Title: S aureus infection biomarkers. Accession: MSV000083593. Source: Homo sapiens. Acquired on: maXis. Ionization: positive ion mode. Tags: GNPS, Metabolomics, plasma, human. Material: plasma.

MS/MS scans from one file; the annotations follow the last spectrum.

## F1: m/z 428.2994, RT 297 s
major (over 10%): m/z 85.027 [C4H5O2+] 107.085 [C8H11+] 119.084 [C9H11+] 135.117 [C10H15+] 137.093 144.101 [C7H14NO2+] 147.114 [C11H15+] 157.099 [C12H13+] 203.180 [C15H23+] 213.161 [C16H21+] 231.170 [C16H23O+] 249.185 [C16H25O2+] 250.187 428.300 [C23H42NO6+ (precursor)]
## F2: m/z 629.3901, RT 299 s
major (over 10%): m/z 227.082 [C18H11+] 241.098 [C19H13+] 255.209 [C19H27+] 299.142 [C22H19O+] 339.269 [C24H35O+] 345.143 [C23H21O3+] 346.146 363.301 381.314 382.318 399.325 [C27H43O2+] 414.301 415.305 [C23H43O6+] 538.247
## F3: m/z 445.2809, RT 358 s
major (over 10%): m/z 97.098 107.084 [C8H11+] 125.093 [C8H13O+] 171.101 [C9H15O3+] 189.110 [C9H17O4+] 221.153 [C14H21O2+] 239.163 [C14H23O3+] 257.175 [C14H25O4+] 258.176 427.272 428.271
minor (up to 10%): m/z 153.087 159.116 [C12H15+] 213.159
## F4: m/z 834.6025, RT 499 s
major (over 10%): m/z 146.981 [C4H4O4P+] 184.073 649.518
minor (up to 10%): m/z 185.077 650.523 773.510 832.585 834.601 [C48H85NO8P+ (precursor)]

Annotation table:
F1 (428.2994): [M+H]+ of CAR 16:2;O2, C23H41NO6 (rule-based lipid annotation). The places of the oxygens and of any double bond are not determined.
F2 (629.3901): Likely formula C33H56O11 ([M+H]+, ion C33H57O11+). Likely class: Steroids and steroid derivatives.
F3 (445.2809): Likely formula C23H40O8 ([M+H]+, ion C23H41O8+).
Candidates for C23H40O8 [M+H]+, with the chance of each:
- CC(C)(COC(=O)CCCCCCCC(=O)O)COC(=O)CCCCCCCC(=O)O (in silico) 0.14
- O=C(O)CCCCCCCC(=O)OCCCCCOC(=O)CCCCCCCC(=O)O (in silico) 0.04
- other 0.82
F4 (834.6025): [M+H]+ of PC 40:6, C48H84NO8P.
